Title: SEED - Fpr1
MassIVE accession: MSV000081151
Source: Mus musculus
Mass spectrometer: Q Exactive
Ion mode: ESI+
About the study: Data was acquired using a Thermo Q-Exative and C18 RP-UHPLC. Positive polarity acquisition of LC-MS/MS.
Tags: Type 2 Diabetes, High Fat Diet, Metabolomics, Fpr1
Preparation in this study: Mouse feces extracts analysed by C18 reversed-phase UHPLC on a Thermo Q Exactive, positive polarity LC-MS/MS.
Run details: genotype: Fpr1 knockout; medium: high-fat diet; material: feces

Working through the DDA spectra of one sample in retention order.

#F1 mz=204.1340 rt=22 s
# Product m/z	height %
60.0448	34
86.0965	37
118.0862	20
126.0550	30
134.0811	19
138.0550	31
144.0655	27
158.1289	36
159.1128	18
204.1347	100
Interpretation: Likely formula C8H17N3O3 ([M+H]+, ion C8H18N3O3+). (p = 0.93).
Ranked candidates for C8H17N3O3 [M+H]+: CN=C(NC)NCCCC(O)C(=O)O (in silico) 0.20; none of these 0.80

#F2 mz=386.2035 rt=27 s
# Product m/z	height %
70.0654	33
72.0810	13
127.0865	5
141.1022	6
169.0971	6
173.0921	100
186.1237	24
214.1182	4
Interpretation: Likely formula C16H27N5O6 ([M+H]+, ion C16H28N5O6+). (p = 1.00).
Ranked candidates for C16H27N5O6 [M+H]+: CC(C)C(NC(=O)C(N)CC(N)=O)C(=O)N1CCCC1C(=O)NCC(=O)O (in silico) 0.22; none of these 0.78

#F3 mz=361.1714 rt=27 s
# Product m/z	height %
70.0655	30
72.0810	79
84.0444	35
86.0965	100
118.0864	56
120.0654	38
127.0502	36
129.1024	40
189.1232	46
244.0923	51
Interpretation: Main product ions: 118.0864 C5H12NO2+, 86.0965 C5H12N+, 72.0810 C4H10N+. Likely formula C14H24N4O7 ([M+H]+, ion C14H25N4O7+). (p = 0.94)

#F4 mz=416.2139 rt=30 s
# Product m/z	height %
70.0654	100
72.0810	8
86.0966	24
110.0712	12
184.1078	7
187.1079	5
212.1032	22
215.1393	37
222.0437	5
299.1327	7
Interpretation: Likely formula C17H29N5O7 ([M+H]+, ion C17H30N5O7+). Likely class: Polypeptides. (p = 0.94).
Ranked candidates for C17H29N5O7 [M+H]+: CC(C)C(NC(=O)C1CCCN1C(=O)CNC(=O)CNC(=O)C(N)CO)C(=O)O (in silico) 0.17; CC(C)C(NC(=O)C1CCCN1C(=O)CNC(=O)C(CO)NC(=O)CN)C(=O)O (in silico) 0.05; none of these 0.78

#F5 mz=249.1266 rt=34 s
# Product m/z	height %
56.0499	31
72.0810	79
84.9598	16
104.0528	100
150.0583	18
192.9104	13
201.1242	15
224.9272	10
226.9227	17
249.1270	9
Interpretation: Likely formula C10H20N2O3S ([M+H]+, ion C10H21N2O3S+). Likely class: Carboxylic acids and derivatives. (p = 0.99)

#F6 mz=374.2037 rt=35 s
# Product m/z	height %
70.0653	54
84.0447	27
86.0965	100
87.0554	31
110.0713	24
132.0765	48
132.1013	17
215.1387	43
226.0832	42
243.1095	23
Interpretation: Peaks explained: 86.0965 C5H12N+, 70.0653 C4H8N+. Likely formula C15H27N5O6 ([M+H]+, ion C15H28N5O6+). Likely class: Polypeptides. (p = 0.96).
Ranked candidates for C15H27N5O6 [M+H]+: Asn-Gln-Ile, CCC(C)C(NC(=O)C(CCC(N)=O)NC(=O)C(N)CC(N)=O)C(=O)O 0.09; Asn-Gln-Leu, CC(C)CC(NC(=O)C(CCC(N)=O)NC(=O)C(N)CC(N)=O)C(=O)O 0.07; none of these 0.84

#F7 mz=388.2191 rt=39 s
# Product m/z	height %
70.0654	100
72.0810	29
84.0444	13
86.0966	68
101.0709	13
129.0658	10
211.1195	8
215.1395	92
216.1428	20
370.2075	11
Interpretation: Likely formula C16H29N5O6 ([M+H]+, ion C16H30N5O6+). (p = 0.97)

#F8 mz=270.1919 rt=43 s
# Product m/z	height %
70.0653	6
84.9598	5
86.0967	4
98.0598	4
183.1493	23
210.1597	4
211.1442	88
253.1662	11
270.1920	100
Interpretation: Main product ions: 253.1662 C12H21N4O2+, 211.1442 C11H19N2O2+, 183.1493 C10H19N2O+, 70.0653 C4H8N+. Likely formula C12H23N5O2 ([M+H]+, ion C12H24N5O2+). Likely class: Carboxylic acids and derivatives. (p = 0.95).
Ranked candidates for C12H23N5O2 [M+H]+: cyclo(L-Leu-Arg), CC(C)CC1NC(=O)C(CCCNC(=N)N)NC1=O 0.44; CCC(C)C1NC(=O)C(CCCNC(=N)N)NC1=O (in silico) 0.07; none of these 0.49

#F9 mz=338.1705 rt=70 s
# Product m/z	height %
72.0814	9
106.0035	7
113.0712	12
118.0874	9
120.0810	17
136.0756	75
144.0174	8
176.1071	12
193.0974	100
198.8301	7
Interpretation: Main product ions: 193.0974 C10H13N2O2+, 136.0756 C8H10NO+, 120.0810 C8H10N+. Likely formula C16H23N3O5 ([M+H]+, ion C16H24N3O5+). (p = 0.97).
Ranked candidates for C16H23N3O5 [M+H]+: Gly-Tyr-Val, CC(C)C(NC(=O)C(Cc1ccc(O)cc1)NC(=O)CN)C(=O)O 0.18; Tyr-Gly-Val, CC(C)C(NC(=O)CNC(=O)C(N)Cc1ccc(O)cc1)C(=O)O 0.03; none of these 0.79

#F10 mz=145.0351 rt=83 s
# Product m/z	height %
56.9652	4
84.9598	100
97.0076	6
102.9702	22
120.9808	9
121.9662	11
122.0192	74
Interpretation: Not annotated.

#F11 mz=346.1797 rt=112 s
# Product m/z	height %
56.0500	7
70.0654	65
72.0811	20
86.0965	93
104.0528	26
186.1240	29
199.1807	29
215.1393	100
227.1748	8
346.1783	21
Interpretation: Likely formula C15H27N3O4S ([M+H]+, ion C15H28N3O4S+). (p = 0.97).
Ranked candidates for C15H27N3O4S [M+H]+: Met-Pro-Val, CSCCC(N)C(=O)N1CCCC1C(=O)NC(C(=O)O)C(C)C 0.32; none of these 0.68

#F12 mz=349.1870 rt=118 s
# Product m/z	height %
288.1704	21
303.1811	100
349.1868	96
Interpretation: Ion C17H25N4O4+; neutral C17H24N4O4, RDBE 8; structure open.

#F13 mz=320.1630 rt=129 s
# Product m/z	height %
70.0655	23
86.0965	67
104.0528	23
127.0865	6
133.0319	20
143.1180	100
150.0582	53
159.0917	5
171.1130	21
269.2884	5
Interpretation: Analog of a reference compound (CSCCC(NC(=O)C(N)C(C)C)C(=O)O); mass difference +71.0371, +C3H5NO. Formula C13H25N3O4S, [M+H]+. The link is tentative.

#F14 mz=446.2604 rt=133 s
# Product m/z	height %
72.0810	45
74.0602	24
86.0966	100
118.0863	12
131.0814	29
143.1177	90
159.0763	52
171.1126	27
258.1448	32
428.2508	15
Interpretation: Likely formula C19H35N5O7 ([M+H]+, ion C19H36N5O7+). (p = 0.99)

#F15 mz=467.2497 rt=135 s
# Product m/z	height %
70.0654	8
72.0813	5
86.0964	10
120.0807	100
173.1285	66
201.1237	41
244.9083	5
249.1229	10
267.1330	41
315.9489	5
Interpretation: Assigned ions: 173.1285 C8H17N2O2+, 120.0807 C8H10N+. Likely formula C22H34N4O7 ([M+H]+, ion C22H35N4O7+). Likely class: Polypeptides. (p = 0.99).
Ranked candidates for C22H34N4O7 [M+H]+: CC(C)C(NC(=O)C(N)C(C)O)C(=O)NC(Cc1ccccc1)C(=O)NC(C(=O)O)C(C)O (in silico) 0.13; none of these 0.87

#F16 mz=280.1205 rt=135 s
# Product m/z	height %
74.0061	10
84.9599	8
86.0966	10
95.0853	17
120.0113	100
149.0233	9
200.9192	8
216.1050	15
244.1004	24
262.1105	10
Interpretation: Likely formula C11H21NO5S ([M+H]+, ion C11H22NO5S+). Likely class: Carboxylic acids and derivatives. (p = 0.96).
Ranked candidates for C11H21NO5S [M+H]+: CCCCCC(O)C(SCC(N)C(=O)O)C(=O)O (in silico) 0.15; none of these 0.85

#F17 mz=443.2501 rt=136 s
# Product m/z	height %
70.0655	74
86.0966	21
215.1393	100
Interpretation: Peaks explained: 215.1393 C10H19N2O3+, 86.0966 C5H12N+, 70.0655 C4H8N+. Likely formula C20H34N4O7 ([M+H]+, ion C20H35N4O7+). Likely class: Polypeptides. (p = 0.99)

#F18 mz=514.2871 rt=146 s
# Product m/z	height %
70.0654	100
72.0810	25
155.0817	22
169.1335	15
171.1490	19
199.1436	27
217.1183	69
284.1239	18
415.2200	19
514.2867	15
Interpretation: Likely formula C23H39N5O8 ([M+H]+, ion C23H40N5O8+). (p = 0.99)

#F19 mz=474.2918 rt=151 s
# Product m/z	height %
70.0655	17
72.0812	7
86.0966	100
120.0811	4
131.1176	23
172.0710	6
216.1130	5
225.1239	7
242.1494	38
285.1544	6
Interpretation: Likely formula C21H39N5O7 ([M+H]+, ion C21H40N5O7+). (p = 0.94)

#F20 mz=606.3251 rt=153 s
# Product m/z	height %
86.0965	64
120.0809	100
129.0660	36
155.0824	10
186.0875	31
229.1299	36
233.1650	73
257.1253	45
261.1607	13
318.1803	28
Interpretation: Main product ions: 233.1650 C14H21N2O+, 120.0809 C8H10N+. Likely formula C28H43N7O8 ([M+H]+, ion C28H44N7O8+). Likely class: Polypeptides. (p = 0.94)
